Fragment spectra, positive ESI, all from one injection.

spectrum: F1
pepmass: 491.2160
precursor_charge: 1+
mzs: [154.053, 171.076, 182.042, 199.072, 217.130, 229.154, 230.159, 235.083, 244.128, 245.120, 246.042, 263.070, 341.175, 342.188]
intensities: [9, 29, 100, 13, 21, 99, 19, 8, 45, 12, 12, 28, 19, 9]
label: ["C4H12NO3S+", "C7H11N2O3+", null, null, "C8H17N4O3+", "C11H21N2O3+", null, null, "C10H18N3O4+", null, null, null, null, null]
Assignment: C20H35N4O8S+; most likely C20H34N4O8S as [M+H]+. No structure assigned. Likely class: Polypeptides. Confidence 0.95. It comes off at 2.0 min.

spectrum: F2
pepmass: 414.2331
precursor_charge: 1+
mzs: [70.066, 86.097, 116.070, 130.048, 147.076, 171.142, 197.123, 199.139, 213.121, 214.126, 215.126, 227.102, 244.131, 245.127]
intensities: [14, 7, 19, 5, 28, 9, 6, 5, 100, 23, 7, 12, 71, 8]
label: ["C4H8N+", "C5H12N+", "C5H10NO2+", null, "C5H11N2O3+", null, "C5H17N4O4+", null, null, null, null, "C10H15N2O4+", null, "C9H17N4O4+"]
Assignment: C18H32N5O6+; most likely C18H31N5O6 as [M+H]+. No structure assigned. Confidence 0.96. It comes off at 2.0 min.
Structure candidates for C18H31N5O6 [M+H]+, most likely first: CCC(C)C(NC(=O)CN)C(=O)N1CCCC1C(=O)NC(CCC(N)=O)C(=O)O (in silico): 8% | CC(C)CC(NC(=O)CN)C(=O)N1CCCC1C(=O)NC(CCC(N)=O)C(=O)O (in silico): 5% | something else: 87%

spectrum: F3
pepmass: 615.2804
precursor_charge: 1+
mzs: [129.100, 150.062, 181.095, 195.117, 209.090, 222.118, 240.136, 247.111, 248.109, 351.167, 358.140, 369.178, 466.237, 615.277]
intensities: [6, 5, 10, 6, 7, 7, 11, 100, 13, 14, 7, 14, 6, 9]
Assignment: C26H43N6O9S+; most likely C26H42N6O9S as [M+H]+. No structure assigned. Likely class: Polypeptides. Confidence 0.91. It comes off at 2.0 min.
Structure candidates for C26H42N6O9S [M+H]+, most likely first: CSCCC(NC(=O)C1CCCN1C(=O)C(CCC(=O)O)NC(=O)C(CCCCN)NC(=O)C1CCC(=O)N1)C(=O)O (in silico): 23% | something else: 77%

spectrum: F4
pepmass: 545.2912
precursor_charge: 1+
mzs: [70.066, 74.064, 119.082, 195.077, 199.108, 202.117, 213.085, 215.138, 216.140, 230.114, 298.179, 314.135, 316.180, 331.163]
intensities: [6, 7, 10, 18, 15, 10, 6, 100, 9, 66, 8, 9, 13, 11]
label: ["C4H8N+", null, "C4H11N2O2+", "C9H11N2O3+", "C9H15N2O3+", "C8H16N3O3+", null, "C10H19N2O3+", null, "C9H16N3O4+", null, "C13H20N3O6+", "C9H26N5O7+", "C13H23N4O6+"]
Assignment: C23H41N6O9+; most likely C23H40N6O9 as [M+H]+. No structure assigned. Likely class: Carboxylic acids and derivatives. Confidence 0.95. It comes off at 1.9 min.
Structure candidates for C23H40N6O9 [M+H]+, most likely first: CC(C)C(NC(=O)C1CCCN1C(=O)C(NC(=O)C(CCC(N)=O)NC(=O)C(N)C(C)O)C(C)O)C(=O)O (in silico): 22% | something else: 78%

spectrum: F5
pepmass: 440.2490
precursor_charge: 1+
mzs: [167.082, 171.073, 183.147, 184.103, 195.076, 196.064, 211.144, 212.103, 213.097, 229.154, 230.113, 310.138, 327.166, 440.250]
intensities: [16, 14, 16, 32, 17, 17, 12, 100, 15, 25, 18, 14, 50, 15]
label: ["C8H11N2O2+", null, null, null, "C9H11N2O3+", null, "C11H19N2O2+", "C9H14N3O3+", "C8H13N4O3+", "C11H21N2O3+", "C9H16N3O4+", "C14H20N3O5+", "C14H23N4O5+", "C20H34N5O6+ (precursor)"]
Assignment: C20H34N5O6+; most likely C20H33N5O6 as [M+H]+. No structure assigned. Confidence 0.93. It comes off at 2.1 min.
Structure candidates for C20H33N5O6 [M+H]+, most likely first: CC(C)CC(N)C(=O)N1CCCC1C(=O)NC(CC(N)=O)C(=O)N1CCCC1C(=O)O (in silico): 6% | CCC(C)C(N)C(=O)N1CCCC1C(=O)NC(CC(N)=O)C(=O)N1CCCC1C(=O)O (in silico): 4% | something else: 90%

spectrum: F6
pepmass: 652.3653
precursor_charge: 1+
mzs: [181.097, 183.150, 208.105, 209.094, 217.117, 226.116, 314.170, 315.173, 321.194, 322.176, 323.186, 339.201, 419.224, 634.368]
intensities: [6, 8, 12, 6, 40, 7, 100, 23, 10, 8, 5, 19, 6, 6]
label: ["C9H13N2O2+", "C10H19N2O+", "C5H14N5O4+", null, null, null, null, null, null, null, null, null, null, null]
Assignment: C30H50N7O9+; most likely C30H49N7O9 as [M+H]+. No structure assigned. Likely class: Polypeptides. Confidence 0.95. It comes off at 2.2 min.
Structure candidates for C30H49N7O9 [M+H]+, most likely first: CC(C)CC(NC(=O)C1CCCN1C(=O)C(N)CCC(N)=O)C(=O)N1CCCC1C(=O)N1CCCC1C(=O)NC(C(=O)O)C(C)O (in silico): 8% | CCC(C)C(NC(=O)C1CCCN1C(=O)C(N)CCC(N)=O)C(=O)N1CCCC1C(=O)N1CCCC1C(=O)NC(C(=O)O)C(C)O (in silico): 4% | something else: 88%

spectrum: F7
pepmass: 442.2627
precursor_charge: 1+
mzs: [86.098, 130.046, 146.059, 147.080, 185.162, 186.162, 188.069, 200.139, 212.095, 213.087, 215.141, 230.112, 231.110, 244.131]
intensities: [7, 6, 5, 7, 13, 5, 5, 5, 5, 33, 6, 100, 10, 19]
label: ["C5H12N+", null, "C9H8NO+", "C10H11O+", null, null, null, "C9H18N3O2+", null, "C9H13N2O4+", null, null, "C8H15N4O4+", "C10H18N3O4+"]
Assignment: C20H36N5O6+; most likely C20H35N5O6 as [M+H]+. No structure assigned. Confidence 0.94. It comes off at 1.8 min.
Structure candidates for C20H35N5O6 [M+H]+, most likely first: CCC(C)C(N)C(=O)NC(C(=O)N1CCCC1C(=O)NC(CC(N)=O)C(=O)O)C(C)C (in silico): 9% | CC(C)CC(N)C(=O)NC(C(=O)N1CCCC1C(=O)NC(CC(N)=O)C(=O)O)C(C)C (in silico): 6% | something else: 85%

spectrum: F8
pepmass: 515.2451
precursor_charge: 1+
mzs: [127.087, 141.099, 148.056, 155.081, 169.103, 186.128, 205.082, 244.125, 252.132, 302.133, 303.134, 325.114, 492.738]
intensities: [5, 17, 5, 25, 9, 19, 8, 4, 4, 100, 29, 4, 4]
label: ["C6H11N2O+", null, null, "C7H11N2O2+", null, "C13H16N+", null, "C5H18N5O6+", null, null, null, null, null]
Assignment: C21H35N6O9+; most likely C21H34N6O9 as [M+H]+. No structure assigned. Likely class: Carboxylic acids and derivatives. Confidence 0.94. It comes off at 1.8 min.
Structure candidates for C21H34N6O9 [M+H]+, most likely first: CC(C)C(NC(=O)C(N)CC(N)=O)C(=O)N1CCCC1C(=O)NCC(=O)NC(CCC(=O)O)C(=O)O (in silico): 21% | something else: 79%

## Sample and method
Species: Pseudomonas aeruginosa
Mass spectrometer: microTOF LC
Genotype: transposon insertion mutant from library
Extract: ethyl acetate/methanol
Strain: PA14
Project: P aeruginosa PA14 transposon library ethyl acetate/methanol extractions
Tags: proteomics
